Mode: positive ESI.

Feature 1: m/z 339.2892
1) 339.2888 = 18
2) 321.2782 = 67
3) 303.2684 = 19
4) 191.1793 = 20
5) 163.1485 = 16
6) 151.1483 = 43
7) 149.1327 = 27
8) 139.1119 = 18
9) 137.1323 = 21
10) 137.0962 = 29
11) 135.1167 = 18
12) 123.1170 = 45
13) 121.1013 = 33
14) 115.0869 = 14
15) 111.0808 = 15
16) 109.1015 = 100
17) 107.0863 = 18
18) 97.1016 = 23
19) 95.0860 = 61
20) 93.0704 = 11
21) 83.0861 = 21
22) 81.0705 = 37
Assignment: Composition C21H39O3+; not identified further. Estimated probability 0.99. tR 10.8 min.
Annotated peaks: 81.0705 C6H9+; 83.0861 C6H11+; 93.0704 C7H9+; 95.0860 C7H11+; 97.1016 C7H13+; 107.0863 C8H11+; 109.1015 C8H13+; 111.0808 C7H11O+; 121.1013 C9H13+; 123.1170 C9H15+; 135.1167 C10H15+; 137.0962 C9H13O+; 137.1323 C10H17+; 139.1119 C9H15O+; 149.1327 C11H17+; 151.1483 C11H19+; 163.1485 C12H19+; 191.1793 C14H23+; 303.2684 C21H35O+ (loss of 2 H2O); 339.2888 C21H39O3+ (precursor)

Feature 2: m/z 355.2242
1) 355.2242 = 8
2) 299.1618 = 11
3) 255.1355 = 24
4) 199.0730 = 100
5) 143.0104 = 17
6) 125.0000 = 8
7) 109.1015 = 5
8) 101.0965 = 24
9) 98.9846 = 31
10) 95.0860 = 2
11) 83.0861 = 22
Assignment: Likely formula C16H35O6P ([M+H]+, ion C16H36O6P+). Estimated probability 0.98. tR 10.3 min.
Annotated peaks: 83.0861 C6H11+; 98.9846 H4O4P+; 101.0965 C6H13O+; 109.1015 C8H13+; 125.0000 C2H6O4P+; 143.0104 C2H8O5P+; 199.0730 C6H16O5P+; 255.1355 C10H24O5P+; 299.1618 C12H28O6P+ (loss of C4H8); 355.2242 C16H36O6P+ (precursor)
Ranked candidates for C16H35O6P [M+H]+: 0.22 CCCCOCCOP(=O)(OCCCC)OCCOCCCC (in silico); 0.78 other

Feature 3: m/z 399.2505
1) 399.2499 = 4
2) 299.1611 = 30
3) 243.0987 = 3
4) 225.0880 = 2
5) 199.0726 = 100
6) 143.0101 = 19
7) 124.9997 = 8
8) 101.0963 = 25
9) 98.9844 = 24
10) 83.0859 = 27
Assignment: Composition C18H40O7P+; not identified further. Estimated probability 1.00. tR 10.4 min.
Annotated peaks: 83.0859 C6H11+; 98.9844 H4O4P+; 101.0963 C6H13O+; 124.9997 C2H6O4P+; 143.0101 C2H8O5P+; 199.0726 C6H16O5P+; 399.2499 C18H40O7P+ (precursor)

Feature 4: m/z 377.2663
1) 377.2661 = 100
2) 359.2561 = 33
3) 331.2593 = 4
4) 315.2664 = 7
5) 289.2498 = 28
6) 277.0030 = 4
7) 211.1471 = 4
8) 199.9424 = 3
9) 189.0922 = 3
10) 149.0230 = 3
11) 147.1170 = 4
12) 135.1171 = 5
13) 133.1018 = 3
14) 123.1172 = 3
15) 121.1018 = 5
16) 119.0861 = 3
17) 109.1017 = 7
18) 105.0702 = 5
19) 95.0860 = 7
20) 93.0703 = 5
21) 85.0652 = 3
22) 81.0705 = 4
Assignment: Likely formula C21H38O4 ([M+Na]+, ion C21H38NaO4+). Estimated probability 0.92. tR 10.4 min.
Annotated peaks: 81.0705 C6H9+; 85.0652 C5H9O+; 93.0703 C7H9+; 95.0860 C7H11+; 105.0702 C8H9+; 109.1017 C8H13+; 119.0861 C9H11+; 121.1018 C9H13+; 123.1172 C9H15+; 133.1018 C10H13+; 135.1171 C10H15+; 147.1170 C11H15+; 289.2498 C18H34NaO+ (loss of C3H4O3); 315.2664 C20H36NaO+ (loss of CH2O3); 359.2561 C21H36NaO3+ (loss of H2O); 377.2661 C21H38NaO4+ (precursor)

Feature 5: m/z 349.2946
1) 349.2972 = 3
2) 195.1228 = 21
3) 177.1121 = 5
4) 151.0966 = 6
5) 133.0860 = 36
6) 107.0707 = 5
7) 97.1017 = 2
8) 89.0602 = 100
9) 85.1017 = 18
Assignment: Composition C19H41O5+; not identified further. Estimated probability 1.00. tR 10.6 min.
Annotated peaks: 85.1017 C6H13+; 107.0707 C4H11O3+; 151.0966 C6H15O4+; 195.1228 C8H19O5+; 349.2972 C19H41O5+ (precursor)

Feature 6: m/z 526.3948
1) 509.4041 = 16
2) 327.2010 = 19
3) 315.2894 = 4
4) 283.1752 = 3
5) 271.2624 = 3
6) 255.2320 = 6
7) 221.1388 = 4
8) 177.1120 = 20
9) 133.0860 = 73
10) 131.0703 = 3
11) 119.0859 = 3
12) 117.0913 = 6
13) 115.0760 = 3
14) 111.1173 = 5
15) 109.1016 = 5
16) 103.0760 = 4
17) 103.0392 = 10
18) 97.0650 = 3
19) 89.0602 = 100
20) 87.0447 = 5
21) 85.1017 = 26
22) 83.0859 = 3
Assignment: Likely formula C26H52O9 ([M+NH4]+, ion C26H56NO9+). Estimated probability 0.94. tR 10.8 min.
Annotated peaks: 85.1017 C6H13+; 87.0447 C4H7O2+; 89.0602 C4H9O2+; 103.0392 C4H7O3+; 109.1016 C8H13+; 111.1173 C8H15+; 117.0913 C6H13O2+; 133.0860 C6H13O3+; 177.1120 C8H17O4+; 255.2320 C16H31O2+; 315.2894 C19H39O3+; 327.2010 C14H31O8+
Ranked candidates for C26H52O9 [M+NH4]+: 0.18 CCCCCCCCCCCCOCCOCCOCCOCCOCCOCCOCC(=O)O; 0.82 other

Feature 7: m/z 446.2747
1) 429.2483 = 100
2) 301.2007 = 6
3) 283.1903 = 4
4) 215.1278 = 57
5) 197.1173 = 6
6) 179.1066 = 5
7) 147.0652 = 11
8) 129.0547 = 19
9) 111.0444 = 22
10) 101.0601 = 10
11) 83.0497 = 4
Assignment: Composition C22H40NO8+; not identified further. Estimated probability 1.00. tR 10.3 min.
Annotated peaks: 83.0497 C5H7O+; 101.0601 C5H9O2+; 111.0444 C6H7O2+; 129.0547 C6H9O3+; 147.0652 C6H11O4+; 179.1066 C11H15O2+; 197.1173 C11H17O3+; 215.1278 C11H19O4+; 283.1903 C16H27O4+; 301.2007 C16H29O5+; 429.2483 C22H37O8+ (loss of NH3)

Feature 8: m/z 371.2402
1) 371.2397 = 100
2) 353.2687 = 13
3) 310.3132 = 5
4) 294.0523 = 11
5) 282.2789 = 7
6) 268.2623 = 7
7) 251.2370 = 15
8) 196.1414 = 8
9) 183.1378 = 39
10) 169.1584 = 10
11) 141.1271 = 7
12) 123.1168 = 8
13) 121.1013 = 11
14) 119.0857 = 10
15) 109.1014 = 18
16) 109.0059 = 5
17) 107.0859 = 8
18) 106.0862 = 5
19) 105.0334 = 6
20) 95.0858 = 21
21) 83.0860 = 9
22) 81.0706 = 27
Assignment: Likely formula C18H36O6 ([M+Na]+, ion C18H36NaO6+). This ion alone may not settle the call. Estimated probability 0.91. tR 10.3 min.
Annotated peaks: 81.0706 C6H9+; 83.0860 C6H11+; 95.0858 C7H11+; 105.0334 C7H5O+; 107.0859 C8H11+; 109.1014 C8H13+; 119.0857 C9H11+; 121.1013 C9H13+; 123.1168 C9H15+; 141.1271 C9H17O+; 169.1584 C11H21O+; 183.1378 C11H19O2+; 251.2370 C17H31O+; 371.2397 C18H36NaO6+ (precursor)

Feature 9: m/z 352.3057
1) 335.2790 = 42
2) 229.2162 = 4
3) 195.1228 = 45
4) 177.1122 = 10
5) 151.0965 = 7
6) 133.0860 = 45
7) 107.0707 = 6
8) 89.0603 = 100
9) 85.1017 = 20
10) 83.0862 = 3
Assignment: Likely formula C18H38O5 ([M+NH4]+, ion C18H42NO5+). Estimated probability 0.99. tR 10.4 min.
Annotated peaks: 85.1017 C6H13+; 107.0707 C4H11O3+; 151.0965 C6H15O4+; 195.1228 C8H19O5+; 335.2790 C18H39O5+ (loss of NH3)
Ranked candidates for C18H38O5 [M+NH4]+: 0.37 2-[2-[2-(2-decoxyethoxy)ethoxy]ethoxy]ethanol, CCCCCCCCCCOCCOCCOCCOCCO; 0.05 2-[2-[2-[2-(8-methylnonoxy)ethoxy]ethoxy]ethoxy]ethanol, CC(C)CCCCCCCOCCOCCOCCOCCO; 0.58 other

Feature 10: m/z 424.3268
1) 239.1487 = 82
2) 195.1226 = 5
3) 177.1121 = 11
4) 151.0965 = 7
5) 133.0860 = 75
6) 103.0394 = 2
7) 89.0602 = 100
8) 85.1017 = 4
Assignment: Likely formula C21H42O7 ([M+NH4]+, ion C21H46NO7+). Estimated probability 0.98. tR 10.6 min.
Annotated peaks: 89.0602 C4H9O2+; 133.0860 C6H13O3+; 151.0965 C6H15O4+; 177.1121 C8H17O4+; 195.1226 C8H19O5+; 239.1487 C10H23O6+
Ranked candidates for C21H42O7 [M+NH4]+: 0.30 CCCCCCCCCCCOCCOCCOCCOCCOCC(=O)O; 0.05 CCCCCCCCCCCOC(=O)COCCOCCOCCOCCO (in silico); 0.65 other

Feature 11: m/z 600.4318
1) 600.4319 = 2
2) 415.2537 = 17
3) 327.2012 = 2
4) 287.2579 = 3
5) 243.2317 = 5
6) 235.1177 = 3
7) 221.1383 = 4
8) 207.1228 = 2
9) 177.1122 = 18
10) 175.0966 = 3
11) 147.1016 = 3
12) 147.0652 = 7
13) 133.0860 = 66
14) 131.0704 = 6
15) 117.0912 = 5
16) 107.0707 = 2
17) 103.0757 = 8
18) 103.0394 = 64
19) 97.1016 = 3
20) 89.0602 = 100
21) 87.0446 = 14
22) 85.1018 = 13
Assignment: Likely formula C29H58O11 ([M+NH4]+, ion C29H62NO11+). Estimated probability 0.96. tR 10.5 min.
Annotated peaks: 85.1018 C6H13+; 87.0446 C4H7O2+; 89.0602 C4H9O2+; 103.0394 C4H7O3+; 103.0757 C5H11O2+; 117.0912 C6H13O2+; 131.0704 C6H11O3+; 133.0860 C6H13O3+; 147.0652 C6H11O4+; 177.1122 C8H17O4+; 243.2317 C15H31O2+; 415.2537 C18H39O10+; 600.4319 C29H62NO11+ (precursor)
Ranked candidates for C29H58O11 [M+NH4]+: 0.15 CCCCCCCCCCCOCCOCCOCCOCCOCCOCCOCCOCCOCC(=O)O (in silico); 0.04 CCCCCCCCCCC(=O)OCCOCCOCCOCCOCCOCCOCCOCCOCCO (in silico); 0.81 other

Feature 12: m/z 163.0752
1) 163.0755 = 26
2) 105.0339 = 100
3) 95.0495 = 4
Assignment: Composition C10H11O2+; not identified further. Estimated probability 1.00. tR 10.4 min.
Annotated peaks: 95.0495 C6H7O+ (loss of C4H4O); 105.0339 C7H5O+ (loss of C3H6O); 163.0755 C10H11O2+ (precursor)

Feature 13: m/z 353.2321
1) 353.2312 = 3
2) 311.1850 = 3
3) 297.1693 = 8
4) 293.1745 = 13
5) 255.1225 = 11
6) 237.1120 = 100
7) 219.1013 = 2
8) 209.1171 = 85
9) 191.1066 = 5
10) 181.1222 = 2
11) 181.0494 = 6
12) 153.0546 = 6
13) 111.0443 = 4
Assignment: Ion formula probably C20H33O5+. Estimated probability 0.83. tR 10.5 min.
Annotated peaks: 153.0546 C8H9O3+; 181.0494 C9H9O4+; 191.1066 C12H15O2+; 209.1171 C12H17O3+; 237.1120 C13H17O4+; 255.1225 C13H19O5+ (loss of C7H14); 293.1745 C17H25O4+ (loss of C3H8O); 297.1693 C16H25O5+ (loss of C4H8); 353.2312 C20H33O5+ (precursor)

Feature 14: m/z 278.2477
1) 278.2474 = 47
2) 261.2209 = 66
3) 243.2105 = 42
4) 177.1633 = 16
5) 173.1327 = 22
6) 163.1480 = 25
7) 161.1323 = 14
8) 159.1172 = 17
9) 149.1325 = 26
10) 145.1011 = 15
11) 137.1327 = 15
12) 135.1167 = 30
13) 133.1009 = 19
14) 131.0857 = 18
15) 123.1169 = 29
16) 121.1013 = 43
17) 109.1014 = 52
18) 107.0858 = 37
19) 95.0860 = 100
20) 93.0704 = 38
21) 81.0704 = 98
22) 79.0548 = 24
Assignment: Composition C18H32NO+; not identified further. Estimated probability 0.96. tR 10.8 min.
Annotated peaks: 79.0548 C6H7+; 81.0704 C6H9+; 93.0704 C7H9+; 95.0860 C7H11+; 107.0858 C8H11+; 109.1014 C8H13+; 121.1013 C9H13+; 123.1169 C9H15+; 131.0857 C10H11+; 133.1009 C10H13+; 135.1167 C10H15+; 137.1327 C10H17+; 145.1011 C11H13+; 149.1325 C11H17+; 161.1323 C12H17+; 163.1480 C12H19+; 177.1633 C13H21+; 243.2105 C18H27+ (loss of H2O + NH3); 261.2209 C18H29O+ (loss of NH3); 278.2474 C18H32NO+ (precursor)

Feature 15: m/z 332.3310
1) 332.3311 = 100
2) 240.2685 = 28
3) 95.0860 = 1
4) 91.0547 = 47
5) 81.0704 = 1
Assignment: Benzyl-dimethyl-tetradecylammonium, CCCCCCCCCCCCCC[N+](C)(C)Cc1ccccc1 or a close isomer (C23H42N, [M]+). Estimated probability 0.98. tR 10.5 min.
Annotated peaks: 91.0547 C7H7+; 240.2685 C16H34N+ (loss of C7H8); 332.3311 C23H42N+ (precursor)
Ranked candidates for C23H42N [M]+: 0.98 Benzyl-dimethyl-tetradecylammonium, CCCCCCCCCCCCCC[N+](C)(C)Cc1ccccc1; 0.02 other

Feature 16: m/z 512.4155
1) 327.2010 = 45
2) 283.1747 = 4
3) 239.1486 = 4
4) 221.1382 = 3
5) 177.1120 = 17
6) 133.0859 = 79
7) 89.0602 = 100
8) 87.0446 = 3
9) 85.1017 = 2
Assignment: Likely formula C26H54O8 ([M+NH4]+, ion C26H58NO8+). Estimated probability 0.96. tR 10.6 min.
Annotated peaks: 89.0602 C4H9O2+; 133.0859 C6H13O3+; 177.1120 C8H17O4+; 239.1486 C10H23O6+; 283.1747 C12H27O7+; 327.2010 C14H31O8+
Ranked candidates for C26H54O8 [M+NH4]+: 0.30 Dodecylheptaglycol, CCCCCCCCCCCCOCCOCCOCCOCCOCCOCCOCCO; 0.05 CCCCCCCCCCC(C)OCCOCCOCCOCCOCCOCCOCCO (in silico); 0.65 other

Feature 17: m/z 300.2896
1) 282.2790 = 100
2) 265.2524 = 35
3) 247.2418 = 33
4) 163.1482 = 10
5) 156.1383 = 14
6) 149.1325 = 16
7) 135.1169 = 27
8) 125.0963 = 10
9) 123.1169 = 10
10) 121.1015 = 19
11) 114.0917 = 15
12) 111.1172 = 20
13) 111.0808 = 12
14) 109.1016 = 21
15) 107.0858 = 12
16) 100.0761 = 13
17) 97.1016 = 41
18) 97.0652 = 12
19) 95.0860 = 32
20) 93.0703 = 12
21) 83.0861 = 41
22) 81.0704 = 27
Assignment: Composition C18H38NO2+; not identified further. Estimated probability 1.00. tR 10.2 min.
Annotated peaks: 81.0704 C6H9+; 83.0861 C6H11+; 93.0703 C7H9+; 95.0860 C7H11+; 97.0652 C6H9O+; 97.1016 C7H13+; 100.0761 C5H10NO+; 107.0858 C8H11+; 109.1016 C8H13+; 111.0808 C7H11O+; 111.1172 C8H15+; 114.0917 C6H12NO+; 121.1015 C9H13+; 123.1169 C9H15+; 125.0963 C8H13O+; 135.1169 C10H15+; 149.1325 C11H17+; 156.1383 C9H18NO+; 163.1482 C12H19+; 247.2418 C18H31+ (loss of 2 H2O + NH3); 265.2524 C18H33O+ (loss of H2O + NH3); 282.2790 C18H36NO+ (loss of H2O)

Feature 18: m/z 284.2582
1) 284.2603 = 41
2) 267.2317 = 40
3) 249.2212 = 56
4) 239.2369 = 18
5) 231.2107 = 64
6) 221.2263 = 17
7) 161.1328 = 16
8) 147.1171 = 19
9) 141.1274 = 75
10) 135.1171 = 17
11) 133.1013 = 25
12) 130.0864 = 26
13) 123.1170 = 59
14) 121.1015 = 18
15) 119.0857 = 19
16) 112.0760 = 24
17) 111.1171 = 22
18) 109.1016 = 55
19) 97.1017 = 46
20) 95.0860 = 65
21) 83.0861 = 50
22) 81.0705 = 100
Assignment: Composition C17H34NO2+; not identified further. Estimated probability 1.00. tR 10.3 min.
Annotated peaks: 81.0705 C6H9+; 83.0861 C6H11+; 95.0860 C7H11+; 97.1017 C7H13+; 109.1016 C8H13+; 111.1171 C8H15+; 112.0760 C6H10NO+; 119.0857 C9H11+; 121.1015 C9H13+; 123.1170 C9H15+; 130.0864 C6H12NO2+; 133.1013 C10H13+; 135.1171 C10H15+; 141.1274 C9H17O+; 147.1171 C11H15+; 221.2263 C16H29+ (loss of CH5NO2); 231.2107 C17H27+ (loss of 2 H2O + NH3); 239.2369 C16H31O+ (loss of CH3NO); 249.2212 C17H29O+ (loss of H2O + NH3); 267.2317 C17H31O2+ (loss of NH3); 284.2603 C17H34NO2+ (precursor)

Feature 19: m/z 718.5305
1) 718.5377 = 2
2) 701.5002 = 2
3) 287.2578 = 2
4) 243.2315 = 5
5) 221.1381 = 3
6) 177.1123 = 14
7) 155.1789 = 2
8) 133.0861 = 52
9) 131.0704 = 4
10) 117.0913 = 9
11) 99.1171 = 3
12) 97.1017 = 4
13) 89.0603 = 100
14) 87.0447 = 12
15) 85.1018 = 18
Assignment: Likely formula C35H72O13 ([M+NH4]+, ion C35H76NO13+). Estimated probability 0.97. tR 10.5 min.
Annotated peaks: 85.1018 C6H13+; 87.0447 C4H7O2+; 89.0603 C4H9O2+; 97.1017 C7H13+; 117.0913 C6H13O2+; 133.0861 C6H13O3+; 177.1123 C8H17O4+; 243.2315 C15H31O2+; 718.5377 C35H76NO13+ (precursor)
Ranked candidates for C35H72O13 [M+NH4]+: 0.48 CCCCCCCCCCCOCCOCCOCCOCCOCCOCCOCCOCCOCCOCCOCCOCCO; 0.52 other

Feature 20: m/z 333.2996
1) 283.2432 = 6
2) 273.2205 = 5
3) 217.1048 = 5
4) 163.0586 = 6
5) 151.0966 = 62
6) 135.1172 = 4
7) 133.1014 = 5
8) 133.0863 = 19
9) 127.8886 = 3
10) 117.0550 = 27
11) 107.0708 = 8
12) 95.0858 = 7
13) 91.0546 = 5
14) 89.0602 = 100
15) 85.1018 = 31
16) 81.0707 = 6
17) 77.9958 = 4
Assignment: Likely formula C19H40O4 ([M+H]+, ion C19H41O4+). Estimated probability 0.97. tR 11.0 min.
Annotated peaks: 81.0707 C6H9+; 85.1018 C6H13+; 91.0546 C7H7+; 95.0858 C7H11+; 107.0708 C4H11O3+; 117.0550 C5H9O3+; 133.1014 C10H13+; 135.1172 C10H15+; 151.0966 C6H15O4+
Ranked candidates for C19H40O4 [M+H]+: 0.47 2-[2-(2-tridecoxyethoxy)ethoxy]ethanol, CCCCCCCCCCCCCOCCOCCOCCO; 0.53 other

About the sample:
Mass spectrometer: Q Exactive
Method: C18 reverse phase, Q Exactive
Run type: blank
Data set: DOM samples from Aruba 2019
Tags: dissolved organic matter
MassIVE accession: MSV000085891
